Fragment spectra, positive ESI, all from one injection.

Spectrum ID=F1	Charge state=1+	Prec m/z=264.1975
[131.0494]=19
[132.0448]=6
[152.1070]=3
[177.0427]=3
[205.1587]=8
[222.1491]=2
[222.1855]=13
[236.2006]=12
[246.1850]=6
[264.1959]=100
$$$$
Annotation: Ion formula C16H26NO2+; adduct and structure open. (p = 0.99). tR 37.3 min.
Peak assignments: 131.0494 = C9H7O+ | 132.0448 = C8H6NO+ | 152.1070 = C9H14NO+ | 205.1587 = C14H21O+ (loss of C2H5NO) | 222.1491 = C13H20NO2+ (loss of C3H6) | 222.1855 = C14H24NO+ (loss of C2H2O) | 236.2006 = C15H26NO+ (loss of CO) | 246.1850 = C16H24NO+ (loss of H2O) | 264.1959 = precursor

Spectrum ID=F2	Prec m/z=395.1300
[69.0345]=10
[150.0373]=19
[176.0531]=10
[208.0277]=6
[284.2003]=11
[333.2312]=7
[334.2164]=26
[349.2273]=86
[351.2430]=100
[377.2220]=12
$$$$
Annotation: No confident match or formula. tR 37.3 min.

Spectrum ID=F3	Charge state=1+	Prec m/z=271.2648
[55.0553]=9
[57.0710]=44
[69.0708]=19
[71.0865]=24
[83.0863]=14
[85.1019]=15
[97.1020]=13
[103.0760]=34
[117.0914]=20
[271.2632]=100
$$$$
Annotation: Ion C17H35O2+, likely [M+H]+ of C17H34O2; structure open. (p = 0.99). tR 37.3 min.
Ranked candidates for C17H34O2 [M+H]+: 0.38 Methyl hexadecanoate, CCCCCCCCCCCCCCCC(=O)OC | 0.62 not listed
Peak assignments: 55.0553 = C4H7+ | 57.0710 = C4H9+ | 69.0708 = C5H9+ | 71.0865 = C5H11+ | 83.0863 = C6H11+ | 85.1019 = C6H13+ | 97.1020 = C7H13+ | 103.0760 = C5H11O2+ | 117.0914 = C6H13O2+ | 271.2632 = precursor

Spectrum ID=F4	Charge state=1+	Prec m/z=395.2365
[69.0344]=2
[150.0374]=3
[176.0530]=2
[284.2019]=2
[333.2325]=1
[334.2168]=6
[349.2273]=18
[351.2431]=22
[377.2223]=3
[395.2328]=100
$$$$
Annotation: Ion formula C24H31N2O3+; adduct and structure open. (p = 0.97). tR 37.3 min.
Peak assignments: 69.0344 = C4H5O+ | 284.2019 = C19H26NO+ | 333.2325 = C23H29N2+ (loss of CH2O3) | 334.2168 = C23H28NO+ (loss of CH3NO2) | 349.2273 = C23H29N2O+ (loss of CH2O2) | 351.2431 = C23H31N2O+ (loss of CO2) | 377.2223 = C24H29N2O2+ (loss of H2O) | 395.2328 = precursor

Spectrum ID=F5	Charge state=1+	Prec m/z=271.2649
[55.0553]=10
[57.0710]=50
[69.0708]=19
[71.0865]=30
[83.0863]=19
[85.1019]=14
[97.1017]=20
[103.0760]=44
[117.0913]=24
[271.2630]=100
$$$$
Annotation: Ion C17H35O2+, likely [M+H]+ of C17H34O2; structure open. (p = 0.99). tR 37.3 min.
Ranked candidates for C17H34O2 [M+H]+: 0.38 Methyl hexadecanoate, CCCCCCCCCCCCCCCC(=O)OC | 0.62 not listed
Peak assignments: 55.0553 = C4H7+ | 57.0710 = C4H9+ | 69.0708 = C5H9+ | 71.0865 = C5H11+ | 83.0863 = C6H11+ | 85.1019 = C6H13+ | 97.1017 = C7H13+ | 103.0760 = C5H11O2+ | 117.0913 = C6H13O2+ | 271.2630 = precursor

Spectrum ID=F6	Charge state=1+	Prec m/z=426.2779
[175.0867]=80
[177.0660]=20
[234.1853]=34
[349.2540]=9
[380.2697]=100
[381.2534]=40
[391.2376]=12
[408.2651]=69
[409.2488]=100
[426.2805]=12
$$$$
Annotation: Ion formula C25H36N3O3+; adduct and structure open. (p = 1.00). tR 37.3 min.
Peak assignments: 175.0867 = C10H11N2O+ | 177.0660 = C9H9N2O2+ | 234.1853 = C15H24NO+ | 380.2697 = C24H34N3O+ (loss of CH2O2) | 381.2534 = C24H33N2O2+ (loss of CH3NO) | 391.2376 = C25H31N2O2+ (loss of H2O + NH3) | 408.2651 = C25H34N3O2+ (loss of H2O) | 409.2488 = C25H33N2O3+ (loss of NH3) | 426.2805 = precursor

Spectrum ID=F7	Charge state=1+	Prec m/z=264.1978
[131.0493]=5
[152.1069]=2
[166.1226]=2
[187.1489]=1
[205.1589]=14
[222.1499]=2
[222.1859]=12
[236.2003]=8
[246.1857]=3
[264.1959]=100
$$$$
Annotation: Ion formula C16H26NO2+; adduct and structure open. (p = 0.99). tR 37.3 min.
Peak assignments: 131.0493 = C9H7O+ | 152.1069 = C9H14NO+ | 166.1226 = C10H16NO+ (loss of C6H10O) | 187.1489 = C14H19+ (loss of C2H7NO2) | 205.1589 = C14H21O+ (loss of C2H5NO) | 222.1499 = C13H20NO2+ (loss of C3H6) | 222.1859 = C14H24NO+ (loss of C2H2O) | 236.2003 = C15H26NO+ (loss of CO) | 246.1857 = C16H24NO+ (loss of H2O) | 264.1959 = precursor

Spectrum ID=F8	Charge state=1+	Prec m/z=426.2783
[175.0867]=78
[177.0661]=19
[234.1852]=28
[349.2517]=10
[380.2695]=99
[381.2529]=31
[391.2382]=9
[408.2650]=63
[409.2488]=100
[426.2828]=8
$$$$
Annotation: Ion formula C25H36N3O3+; adduct and structure open. (p = 1.00). tR 37.3 min.
Peak assignments: 175.0867 = C10H11N2O+ | 177.0661 = C9H9N2O2+ | 234.1852 = C15H24NO+ | 380.2695 = C24H34N3O+ (loss of CH2O2) | 381.2529 = C24H33N2O2+ (loss of CH3NO) | 391.2382 = C25H31N2O2+ (loss of H2O + NH3) | 408.2650 = C25H34N3O2+ (loss of H2O) | 409.2488 = C25H33N2O3+ (loss of NH3)

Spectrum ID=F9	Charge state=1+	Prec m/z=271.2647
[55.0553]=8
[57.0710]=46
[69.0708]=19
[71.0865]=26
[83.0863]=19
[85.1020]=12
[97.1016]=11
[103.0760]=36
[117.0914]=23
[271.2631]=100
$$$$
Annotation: Ion C17H35O2+, likely [M+H]+ of C17H34O2; structure open. Class: Fatty Acyls. (p = 0.99). tR 37.3 min.
Ranked candidates for C17H34O2 [M+H]+: 0.38 Methyl hexadecanoate, CCCCCCCCCCCCCCCC(=O)OC | 0.62 not listed
Peak assignments: 55.0553 = C4H7+ | 57.0710 = C4H9+ | 69.0708 = C5H9+ | 71.0865 = C5H11+ | 83.0863 = C6H11+ | 85.1020 = C6H13+ | 97.1016 = C7H13+ | 103.0760 = C5H11O2+ | 117.0914 = C6H13O2+ | 271.2631 = precursor

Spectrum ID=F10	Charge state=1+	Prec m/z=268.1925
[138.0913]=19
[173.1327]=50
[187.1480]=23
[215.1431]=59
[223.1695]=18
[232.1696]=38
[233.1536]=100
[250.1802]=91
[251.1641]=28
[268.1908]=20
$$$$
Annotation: Ion formula C15H26NO3+; adduct and structure open. (p = 1.00). tR 37.3 min.
Peak assignments: 138.0913 = C8H12NO+ | 173.1327 = C13H17+ (loss of C2H9NO3) | 187.1480 = C14H19+ (loss of CH7NO3) | 215.1431 = C15H19O+ (loss of 2 H2O + NH3) | 223.1695 = C14H23O2+ (loss of CH3NO) | 232.1696 = C15H22NO+ (loss of 2 H2O) | 233.1536 = C15H21O2+ (loss of H2O + NH3) | 250.1802 = C15H24NO2+ (loss of H2O) | 251.1641 = C15H23O3+ (loss of NH3) | 268.1908 = precursor

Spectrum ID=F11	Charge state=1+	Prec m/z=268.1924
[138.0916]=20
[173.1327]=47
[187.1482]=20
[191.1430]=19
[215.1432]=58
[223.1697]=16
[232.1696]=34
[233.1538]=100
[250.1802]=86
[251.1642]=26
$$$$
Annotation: Ion formula C15H26NO3+; adduct and structure open. (p = 1.00). tR 37.3 min.
Peak assignments: 138.0916 = C8H12NO+ | 173.1327 = C13H17+ (loss of C2H9NO3) | 187.1482 = C14H19+ (loss of CH7NO3) | 191.1430 = C13H19O+ (loss of C2H7NO2) | 215.1432 = C15H19O+ (loss of 2 H2O + NH3) | 223.1697 = C14H23O2+ (loss of CH3NO) | 232.1696 = C15H22NO+ (loss of 2 H2O) | 233.1538 = C15H21O2+ (loss of H2O + NH3) | 250.1802 = C15H24NO2+ (loss of H2O) | 251.1642 = C15H23O3+ (loss of NH3)

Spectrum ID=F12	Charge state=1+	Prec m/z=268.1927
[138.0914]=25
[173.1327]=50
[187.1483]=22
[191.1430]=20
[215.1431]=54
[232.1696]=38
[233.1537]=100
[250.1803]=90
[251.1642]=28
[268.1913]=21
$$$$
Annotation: Ion formula C15H26NO3+; adduct and structure open. (p = 1.00). tR 37.3 min.
Peak assignments: 138.0914 = C8H12NO+ | 173.1327 = C13H17+ (loss of C2H9NO3) | 187.1483 = C14H19+ (loss of CH7NO3) | 191.1430 = C13H19O+ (loss of C2H7NO2) | 215.1431 = C15H19O+ (loss of 2 H2O + NH3) | 232.1696 = C15H22NO+ (loss of 2 H2O) | 233.1537 = C15H21O2+ (loss of H2O + NH3) | 250.1803 = C15H24NO2+ (loss of H2O) | 251.1642 = C15H23O3+ (loss of NH3) | 268.1913 = precursor

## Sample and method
Organism: Streptomyces coelicolor
MS platform: Diones UltiMate 3000
Preparation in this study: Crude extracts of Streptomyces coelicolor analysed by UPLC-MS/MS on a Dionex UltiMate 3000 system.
Title: Streptomyces data August 2019
